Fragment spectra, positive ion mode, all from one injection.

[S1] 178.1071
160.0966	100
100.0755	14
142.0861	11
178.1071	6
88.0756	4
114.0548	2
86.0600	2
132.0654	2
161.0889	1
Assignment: Likely formula C7H15NO4 ([M+H]+, ion C7H16NO4+). Eluted at 21 s.
Candidates for C7H15NO4 [M+H]+, with the chance of each: CCNC(C=O)C(O)C(O)CO (in silico): 0.18 | something else: 0.82
Fragment ions: 88.0756 = C4H10NO+ loss of C3H6O3 | 100.0755 = C5H10NO+ loss of C2H6O3 | 142.0861 = C7H12NO2+ loss of 2 H2O | 160.0966 = C7H14NO3+ loss of H2O | 178.1071 = C7H16NO4+ (precursor)

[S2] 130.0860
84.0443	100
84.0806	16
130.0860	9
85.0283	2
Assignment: Likely formula C6H11NO2 ([M+H]+, ion C6H12NO2+). Eluted at 22 s.
Candidates for C6H11NO2 [M+H]+, with the chance of each: Pipecolic acid, O=C(O)C1CCCCN1: 0.32 | something else: 0.68
Fragment ions: 84.0443 = C4H6NO+ loss of C2H6O | 84.0806 = C5H10N+ loss of CH2O2 | 130.0860 = C6H12NO2+ (precursor)

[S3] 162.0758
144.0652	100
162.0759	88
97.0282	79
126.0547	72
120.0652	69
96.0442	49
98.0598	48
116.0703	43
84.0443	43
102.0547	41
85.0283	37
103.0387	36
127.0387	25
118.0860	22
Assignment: The ion is C6H12NO4+. Eluted at 22 s.
Candidates for C6H11NO4 [M+H]+, with the chance of each: 4-amino-6,8-dioxabicyclo[3.2.1]octane-2,3-diol, NC1C2OCC(O2)C(O)C1O: 0.09 | 3-amino-6,8-dioxabicyclo[3.2.1]octane-2,4-diol, NC1C(O)C2COC(O2)C1O: 0.07 | 8-oxa-6-azabicyclo[3.2.1]octane-2,3,4-triol, OC1C2CNC(O2)C(O)C1O: 0.05 | 2-amino-6,8-dioxabicyclo[3.2.1]octane-3,4-diol, NC1C2COC(O2)C(O)C1O: 0.05 | something else: 0.74
Fragment ions: 84.0443 = C4H6NO+ loss of C2H6O3 | 85.0283 = C4H5O2+ loss of C2H7NO2 | 96.0442 = C5H6NO+ loss of CH6O3 | 97.0282 = C5H5O2+ loss of CH7NO2 | 98.0598 = C5H8NO+ loss of CH2O2 + H2O | 102.0547 = C4H8NO2+ loss of C2H4O2 | 103.0387 = C4H7O3+ loss of C2H5NO | 116.0703 = C5H10NO2+ loss of CH2O2 | 118.0860 = C5H12NO2+ loss of CO2 | 120.0652 = C4H10NO3+ loss of C2H2O | 126.0547 = C6H8NO2+ loss of 2 H2O | 127.0387 = C6H7O3+ loss of H2O + NH3 | 144.0652 = C6H10NO3+ loss of H2O | 162.0759 = C6H12NO4+ (precursor)

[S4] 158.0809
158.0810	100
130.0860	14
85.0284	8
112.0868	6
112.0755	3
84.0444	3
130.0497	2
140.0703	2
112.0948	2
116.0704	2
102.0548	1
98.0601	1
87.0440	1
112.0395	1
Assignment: The ion is C7H12NO3+. Eluted at 22 s.
Candidates for C7H13NO4 [M+H-H2O]+, with the chance of each: Poly(gamma-ethyl L-glutamate), CCOC(=O)CCC(N)C(=O)O: 0.06 | 2-(ethylamino)pentanedioic acid, CCNC(CCC(=O)O)C(=O)O: 0.05 | something else: 0.89
Fragment ions: 84.0444 = C4H6NO+ loss of C3H6O2 | 85.0284 = C4H5O2+ loss of C3H7NO | 87.0440 = C4H7O2+ loss of C3H5NO | 98.0601 = C5H8NO+ loss of C2H4O2 | 102.0548 = C4H8NO2+ loss of C3H4O | 112.0395 = C5H6NO2+ loss of C2H6O | 112.0755 = C6H10NO+ loss of CH2O2 | 116.0704 = C5H10NO2+ loss of C2H2O | 130.0497 = C5H8NO3+ loss of C2H4 | 130.0860 = C6H12NO2+ loss of CO | 140.0703 = C7H10NO2+ loss of H2O | 158.0810 = C7H12NO3+ (precursor)

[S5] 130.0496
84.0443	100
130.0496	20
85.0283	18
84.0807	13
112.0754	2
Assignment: The ion is C5H8NO3+. Possibly formed in the source. Eluted at 23 s.
Fragment ions: 84.0443 = C4H6NO+ loss of CH2O2 | 85.0283 = C4H5O2+ loss of CH3NO | 130.0496 = C5H8NO3+ (precursor)

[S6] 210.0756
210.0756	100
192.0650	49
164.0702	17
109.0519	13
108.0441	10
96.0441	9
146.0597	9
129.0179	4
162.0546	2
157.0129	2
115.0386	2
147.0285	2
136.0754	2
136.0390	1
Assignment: The ion is C10H12NO4+. Eluted at 25 s.
Fragment ions: 96.0441 = C5H6NO+ | 108.0441 = C6H6NO+ | 109.0519 = C6H7NO+• | 129.0179 = C5H5O4+ loss of C5H7N | 146.0597 = C9H8NO+ loss of CH2O2 + H2O | 162.0546 = C9H8NO2+ loss of CH4O2 | 164.0702 = C9H10NO2+ loss of CH2O2 | 192.0650 = C10H10NO3+ loss of H2O | 210.0756 = C10H12NO4+ (precursor)

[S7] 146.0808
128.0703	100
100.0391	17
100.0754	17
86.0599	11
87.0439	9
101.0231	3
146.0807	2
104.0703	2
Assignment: Likely formula C6H11NO3 ([M+H]+, ion C6H12NO3+). Eluted at 25 s.
Fragment ions: 86.0599 = C4H8NO+ loss of C2H4O2 | 87.0439 = C4H7O2+ loss of C2H5NO | 100.0391 = C4H6NO2+ loss of C2H6O | 100.0754 = C5H10NO+ loss of CH2O2 | 128.0703 = C6H10NO2+ loss of H2O | 146.0807 = C6H12NO3+ (precursor)

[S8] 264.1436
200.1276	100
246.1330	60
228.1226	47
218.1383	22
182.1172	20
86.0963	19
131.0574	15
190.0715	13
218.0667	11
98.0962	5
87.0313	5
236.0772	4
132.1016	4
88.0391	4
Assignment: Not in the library, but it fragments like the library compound (CC(C)CC(NC(C=O)C(O)C(O)C(O)CO)C(=O)O) offset by -30.0106 = -CH2O. 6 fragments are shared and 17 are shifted. Likely C11H21NO6, observed as [M+H]+. The link is tentative. Eluted at 27 s.
Fragment ions: 86.0963 = C5H12N+ | 88.0391 = C3H6NO2+ | 98.0962 = C6H12N+ | 132.1016 = C6H14NO2+ | 182.1172 = C10H16NO2+ loss of CH6O4 | 190.0715 = C7H12NO5+ loss of C4H10O | 200.1276 = C10H18NO3+ loss of CH2O2 + H2O | 218.1383 = C10H20NO4+ loss of CH2O2 | 228.1226 = C11H18NO4+ loss of 2 H2O | 246.1330 = C11H20NO5+ loss of H2O

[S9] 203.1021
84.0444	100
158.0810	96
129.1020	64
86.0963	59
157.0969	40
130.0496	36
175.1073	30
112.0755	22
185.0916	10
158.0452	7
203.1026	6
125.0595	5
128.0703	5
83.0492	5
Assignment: The ion is C8H15N2O4+. Class: Carboxylic acids and derivatives. Eluted at 27 s.
Fragment ions: 83.0492 = C5H7O+ | 84.0444 = C4H6NO+ | 86.0963 = C5H12N+ | 112.0755 = C6H10NO+ loss of C2H5NO3 | 125.0595 = C7H9O2+ loss of CH6N2O2 | 128.0703 = C6H10NO2+ loss of C2H5NO2 | 129.1020 = C6H13N2O+ loss of C2H2O3 | 130.0496 = C5H8NO3+ loss of C3H7NO | 157.0969 = C7H13N2O2+ loss of CH2O2 | 158.0452 = C6H8NO4+ loss of C2H7N | 158.0810 = C7H12NO3+ loss of CH3NO | 175.1073 = C7H15N2O3+ loss of CO | 185.0916 = C8H13N2O3+ loss of H2O | 203.1026 = C8H15N2O4+ (precursor)

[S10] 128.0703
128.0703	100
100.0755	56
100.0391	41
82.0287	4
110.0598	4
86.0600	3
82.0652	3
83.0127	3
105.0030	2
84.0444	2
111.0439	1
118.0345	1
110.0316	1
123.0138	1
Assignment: The ion is C6H10NO2+. Eluted at 31 s.
Fragment ions: 82.0287 = C4H4NO+ loss of C2H6O | 82.0652 = C5H8N+ loss of CH2O2 | 83.0127 = C4H3O2+ loss of C2H7N | 86.0600 = C4H8NO+ loss of C2H2O | 100.0391 = C4H6NO2+ loss of C2H4 | 100.0755 = C5H10NO+ loss of CO | 110.0598 = C6H8NO+ loss of H2O | 128.0703 = C6H10NO2+ (precursor)

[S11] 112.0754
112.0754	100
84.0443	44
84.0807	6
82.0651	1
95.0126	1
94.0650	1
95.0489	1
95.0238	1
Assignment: The ion is C6H10NO+. Eluted at 32 s.
Fragment ions: 84.0443 = C4H6NO+ loss of C2H4 | 84.0807 = C5H10N+ loss of CO | 112.0754 = C6H10NO+ (precursor)

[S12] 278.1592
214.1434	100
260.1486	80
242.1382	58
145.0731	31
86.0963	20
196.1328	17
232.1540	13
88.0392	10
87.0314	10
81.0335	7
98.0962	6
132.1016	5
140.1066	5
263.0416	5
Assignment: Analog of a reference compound (CC(C)(C)C(N)C(=O)OCC(=O)C(O)C(O)C(O)CO); mass difference -15.9949, -O. 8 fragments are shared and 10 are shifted. So [M+H]+ of C12H23NO6. Treat the relationship as a lead only. Eluted at 33 s.
Fragment ions: 81.0335 = C5H5O+ | 86.0963 = C5H12N+ | 98.0962 = C6H12N+ | 132.1016 = C6H14NO2+ | 196.1328 = C11H18NO2+ loss of CH6O4 | 214.1434 = C11H20NO3+ loss of CH2O2 + H2O | 232.1540 = C11H22NO4+ loss of CH2O2 | 242.1382 = C12H20NO4+ loss of 2 H2O | 260.1486 = C12H22NO5+ loss of H2O

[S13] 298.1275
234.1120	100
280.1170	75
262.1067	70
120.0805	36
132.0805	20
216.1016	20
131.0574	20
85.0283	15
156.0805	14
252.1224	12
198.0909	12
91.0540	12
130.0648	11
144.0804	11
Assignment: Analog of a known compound (O=CC(NC(Cc1ccccc1)C(=O)O)C(O)C(O)C(O)CO); mass difference -30.0106, -CH2O. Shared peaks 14, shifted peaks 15. Formula C14H19NO6, [M+H]+. Treat the relationship as a lead only. Eluted at 34 s.
Fragment ions: 85.0283 = C4H5O2+ | 91.0540 = C7H7+ | 120.0805 = C8H10N+ | 130.0648 = C9H8N+ | 132.0805 = C9H10N+ | 144.0804 = C10H10N+ | 156.0805 = C11H10N+ | 198.0909 = C13H12NO+ | 216.1016 = C13H14NO2+ loss of CH6O4 | 234.1120 = C13H16NO3+ loss of CH2O2 + H2O | 252.1224 = C13H18NO4+ loss of CH2O2 | 262.1067 = C14H16NO4+ loss of 2 H2O | 280.1170 = C14H18NO5+ loss of H2O

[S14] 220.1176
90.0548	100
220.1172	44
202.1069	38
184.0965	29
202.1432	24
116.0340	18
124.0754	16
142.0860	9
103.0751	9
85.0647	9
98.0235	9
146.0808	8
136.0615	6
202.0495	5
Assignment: Neutral formula C9H17NO5 ([M+H]+); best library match pantothenic acid, SMILES CC(C)(CO)C(O)C(=O)NCCC(=O)O. Eluted at 34 s.
Fragment ions: 85.0647 = C5H9O+ | 90.0548 = C3H8NO2+ | 98.0235 = C4H4NO2+ | 103.0751 = C5H11O2+ (piece *C(O)C(C)(C)CO) | 116.0340 = C4H6NO3+ (piece *C(=O)NCCC(=O)O) | 124.0754 = C7H10NO+ loss of C2H8O4 | 142.0860 = C7H12NO2+ loss of C2H6O3 | 184.0965 = C9H14NO3+ loss of 2 H2O | 202.1069 = C9H16NO4+ loss of H2O | 220.1172 = C9H18NO5+ (precursor)

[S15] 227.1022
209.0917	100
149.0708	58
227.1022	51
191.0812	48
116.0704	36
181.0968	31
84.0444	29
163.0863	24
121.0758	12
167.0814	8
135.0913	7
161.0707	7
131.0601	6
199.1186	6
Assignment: Likely formula C10H14N2O4 ([M+H]+, ion C10H15N2O4+). Eluted at 34 s.
Fragment ions: 84.0444 = C4H6NO+ | 116.0704 = C5H10NO2+ | 121.0758 = C7H9N2+ | 131.0601 = C8H7N2+ loss of C2H8O4 | 135.0913 = C8H11N2+ loss of C2H4O4 | 149.0708 = C8H9N2O+ loss of C2H6O3 | 161.0707 = C9H9N2O+ loss of CH6O3 | 163.0863 = C9H11N2O+ loss of CH2O2 + H2O | 167.0814 = C8H11N2O2+ loss of C2H4O2 | 181.0968 = C9H13N2O2+ loss of CH2O2 | 191.0812 = C10H11N2O2+ loss of 2 H2O | 209.0917 = C10H13N2O3+ loss of H2O | 227.1022 = C10H15N2O4+ (precursor)

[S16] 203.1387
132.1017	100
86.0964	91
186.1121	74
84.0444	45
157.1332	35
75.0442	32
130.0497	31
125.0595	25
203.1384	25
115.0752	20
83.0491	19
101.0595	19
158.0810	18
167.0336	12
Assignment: Likely formula C9H18N2O3 ([M+H]+, ion C9H19N2O3+). Eluted at 35 s.
Candidates for C9H18N2O3 [M+H]+, with the chance of each: Ala-Ile, CCC(C)C(NC(=O)C(C)N)C(=O)O: 0.07 | Ala-Leu, CC(C)CC(NC(=O)C(C)N)C(=O)O: 0.06 | H-Beta-Ala-Leu-OH, CC(C)CC(NC(=O)CCN)C(=O)O: 0.04 | something else: 0.83
Fragment ions: 75.0442 = C3H7O2+ | 83.0491 = C5H7O+ | 84.0444 = C4H6NO+ | 86.0964 = C5H12N+ | 101.0595 = C5H9O2+ | 115.0752 = C6H11O2+ loss of C3H8N2O | 125.0595 = C7H9O2+ loss of C2H10N2O | 130.0497 = C5H8NO3+ loss of C4H11N | 132.1017 = C6H14NO2+ loss of C3H5NO | 157.1332 = C8H17N2O+ loss of CH2O2 | 158.0810 = C7H12NO3+ loss of C2H7N | 186.1121 = C9H16NO3+ loss of NH3 | 203.1384 = C9H19N2O3+ (precursor)

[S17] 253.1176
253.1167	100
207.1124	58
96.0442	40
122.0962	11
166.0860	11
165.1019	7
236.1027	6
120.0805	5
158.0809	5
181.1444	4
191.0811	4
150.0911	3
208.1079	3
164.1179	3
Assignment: The ion is C12H17N2O4+. Eluted at 36 s.
Fragment ions: 96.0442 = C5H6NO+ | 120.0805 = C8H10N+ | 122.0962 = C8H12N+ | 150.0911 = C9H12NO+ | 158.0809 = C7H12NO3+ loss of C5H5NO | 165.1019 = C9H13N2O+ loss of C3H4O3 | 166.0860 = C9H12NO2+ loss of C3H5NO2 | 191.0811 = C10H11N2O2+ loss of C2H6O2 | 207.1124 = C11H15N2O2+ loss of CH2O2 | 253.1167 = C12H17N2O4+ (precursor)

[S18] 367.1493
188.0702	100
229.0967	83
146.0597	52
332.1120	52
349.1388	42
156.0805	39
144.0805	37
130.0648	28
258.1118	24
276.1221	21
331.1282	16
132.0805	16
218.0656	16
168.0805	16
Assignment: Tentative: 1-beta-D-Glucopyranosyl-L-tryptophan (C17H22N2O7, [M+H]+), NC(Cc1cn(C2OC(CO)C(O)C(O)C2O)c2ccccc12)C(=O)O, or a close isomer. Eluted at 41 s.
Fragment ions: 130.0648 = C9H8N+ | 132.0805 = C9H10N+ | 144.0805 = C10H10N+ | 146.0597 = C9H8NO+ | 156.0805 = C11H10N+ | 168.0805 = C12H10N+ | 188.0702 = C11H10NO2+ | 218.0656 = C8H12NO6+ | 229.0967 = C13H13N2O2+ | 258.1118 = C15H16NO3+ | 276.1221 = C15H18NO4+ loss of C2H5NO3 | 332.1120 = C17H18NO6+ loss of H2O + NH3

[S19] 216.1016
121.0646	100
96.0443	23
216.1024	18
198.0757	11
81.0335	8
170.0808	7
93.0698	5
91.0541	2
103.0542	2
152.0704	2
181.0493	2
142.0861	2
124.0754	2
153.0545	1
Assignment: The ion is C13H14NO2+. Eluted at 43 s.
Fragment ions: 81.0335 = C5H5O+ | 93.0698 = C7H9+ | 96.0443 = C5H6NO+ | 121.0646 = C8H9O+ loss of C5H5NO | 216.1024 = C13H14NO2+ (precursor)

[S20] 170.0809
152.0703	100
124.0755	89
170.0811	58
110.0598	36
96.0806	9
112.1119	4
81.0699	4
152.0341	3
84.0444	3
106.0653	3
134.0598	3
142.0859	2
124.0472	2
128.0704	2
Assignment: The ion is C8H12NO3+. Eluted at 43 s.
Fragment ions: 81.0699 = C6H9+ loss of C2H3NO3 | 96.0806 = C6H10N+ loss of C2H2O3 | 110.0598 = C6H8NO+ loss of C2H4O2 | 124.0755 = C7H10NO+ loss of CH2O2 | 152.0703 = C8H10NO2+ loss of H2O | 170.0811 = C8H12NO3+ (precursor)

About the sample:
Acquired on: Q Exactive
Study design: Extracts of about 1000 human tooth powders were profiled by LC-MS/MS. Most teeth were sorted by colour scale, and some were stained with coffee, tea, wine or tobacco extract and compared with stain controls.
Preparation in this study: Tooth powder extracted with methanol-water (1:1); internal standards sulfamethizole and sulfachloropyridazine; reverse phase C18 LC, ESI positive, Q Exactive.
This injection: run type: standard; method: C18 reverse phase, ESI positive, Q Exactive; material: tea stain extract; extract: methanol-water (1:1)
Data set: phase2 1000 teeth
